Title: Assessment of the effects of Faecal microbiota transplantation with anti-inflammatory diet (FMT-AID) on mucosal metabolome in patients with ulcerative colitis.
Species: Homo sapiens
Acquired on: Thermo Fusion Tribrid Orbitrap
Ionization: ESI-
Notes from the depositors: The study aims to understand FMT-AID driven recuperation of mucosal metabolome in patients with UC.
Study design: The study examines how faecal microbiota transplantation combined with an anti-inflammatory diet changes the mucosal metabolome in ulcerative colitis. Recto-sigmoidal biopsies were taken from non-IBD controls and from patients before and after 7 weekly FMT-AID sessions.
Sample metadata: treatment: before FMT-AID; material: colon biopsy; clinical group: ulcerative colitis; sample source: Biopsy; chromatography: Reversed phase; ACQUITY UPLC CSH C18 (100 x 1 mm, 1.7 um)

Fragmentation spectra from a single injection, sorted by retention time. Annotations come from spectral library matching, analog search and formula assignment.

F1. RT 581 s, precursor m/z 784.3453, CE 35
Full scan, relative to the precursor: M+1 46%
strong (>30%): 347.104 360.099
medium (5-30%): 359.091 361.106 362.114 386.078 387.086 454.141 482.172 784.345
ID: [M-H]- of Rifaximin (C43H51N3O11); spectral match. COC1C=COC2(C)Oc3c(C)c(O)c4c(O)c(c5c(nc6cc(C)ccn65)c4c3C2=O)NC(=O)C(C)=CC=CC(C)C(O)C(C)C(O)C(C)C(OC(C)=O)C1C.
Peaks:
  347.104 = C20H15N2O4-
  359.091 = C22H15O5-
  360.099 = C20H14N3O4-
  362.114 = C20H16N3O4-
  386.078 = C21H12N3O5-
  387.086 = C23H15O6-
  454.141 = C26H20N3O5-
  482.172 = C28H24N3O5-
  784.345 = C43H50N3O11- (precursor)

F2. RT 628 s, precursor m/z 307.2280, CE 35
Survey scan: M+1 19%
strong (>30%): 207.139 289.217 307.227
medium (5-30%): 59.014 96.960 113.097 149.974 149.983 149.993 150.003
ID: Likely formula C19H32O3 ([M-H]-, ion C19H31O3-). Estimated probability 0.94.
Peaks:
  59.014 = C2H3O2-
  113.097 = C7H13O-
  207.139 = C13H19O2-
  289.217 = C19H29O2- loss of H2O
  307.227 = C19H31O3- (precursor)

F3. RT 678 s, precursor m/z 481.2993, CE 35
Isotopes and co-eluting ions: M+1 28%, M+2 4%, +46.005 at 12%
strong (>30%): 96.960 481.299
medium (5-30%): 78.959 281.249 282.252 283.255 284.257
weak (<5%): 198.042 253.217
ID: Likely formula C27H46O5S ([M-H]-, ion C27H45O5S-). Estimated probability 0.95.
Peaks:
  96.960 = HO4S-
  253.217 = C16H29O2-
  281.249 = C18H33O2-
  481.299 = C27H45O5S- (precursor)
Ranked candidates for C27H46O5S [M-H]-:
  34% larsucosterol, CC(CCCC(C)(C)O)C1CCC2C3CC=C4CC(OS(=O)(=O)O)CCC4(C)C3CCC12C
  7% CC(C)CCCC(C)C1CCC2C3CC4OC45CC(OS(=O)(=O)O)CCC5(C)C3CCC12C
  7% hydroxycholesterol 24-sulfate, CC(C)C(CCC(C)C1CCC2C3CC=C4CC(O)CCC4(C)C3CCC12C)OS(=O)(=O)O
  52% none of these

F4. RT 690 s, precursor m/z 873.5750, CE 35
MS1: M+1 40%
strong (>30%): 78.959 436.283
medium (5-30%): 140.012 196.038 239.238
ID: Ion formula C42H87N2O12P2-; adduct and structure open. Estimated probability 0.98.
Peaks:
  78.959 = O3P-
  140.012 = C2H7NO4P-
  196.038 = C5H11NO5P-
  239.238 = C16H31O-
  436.283 = C21H43NO6P-

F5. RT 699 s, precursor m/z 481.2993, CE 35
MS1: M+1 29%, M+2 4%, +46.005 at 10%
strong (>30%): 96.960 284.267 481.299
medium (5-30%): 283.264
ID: Likely formula C27H46O5S ([M-H]-, ion C27H45O5S-). Estimated probability 0.98.
Peaks:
  96.960 = HO4S-
  283.264 = C18H35O2-
  481.299 = C27H45O5S- (precursor)
Ranked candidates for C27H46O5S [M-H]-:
  45% larsucosterol, CC(CCCC(C)(C)O)C1CCC2C3CC=C4CC(OS(=O)(=O)O)CCC4(C)C3CCC12C
  7% CC(C)CCCC(C)C1CCC2C3CC4OC45CC(OS(=O)(=O)O)CCC5(C)C3CCC12C
  5% hydroxycholesterol 3-sulfate, CC(C)C(O)CCC(C)C1CCC2C3CC=C4CC(OS(=O)(=O)O)CCC4(C)C3CCC12C
  4% hydroxycholesterol 24-sulfate, CC(C)C(CCC(C)C1CCC2C3CC=C4CC(O)CCC4(C)C3CCC12C)OS(=O)(=O)O
  4% CC(C)CCCC(C)C1CCC2C3C(O)C=C4CC(OS(=O)(=O)O)CCC4(C)C3CCC12C
  35% none of these

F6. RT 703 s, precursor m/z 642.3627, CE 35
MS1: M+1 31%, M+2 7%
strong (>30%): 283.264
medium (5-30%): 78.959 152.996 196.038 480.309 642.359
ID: Ion formula C29H57NO12P-; adduct and structure open. Estimated probability 0.99.
Peaks:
  78.959 = O3P-
  152.996 = C3H6O5P-
  196.038 = C5H11NO5P-
  283.264 = C18H35O2-
  480.309 = C23H47NO7P-
  642.359 = C29H57NO12P- (precursor)

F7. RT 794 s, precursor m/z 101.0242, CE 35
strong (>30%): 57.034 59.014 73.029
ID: Ion formula C4H5O3-; adduct and structure open. Possibly formed in the source. Estimated probability 0.95.
Peaks:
  57.034 = C3H5O- loss of CO2
  59.014 = C2H3O2- loss of C2H2O
  73.029 = C3H5O2- loss of CO
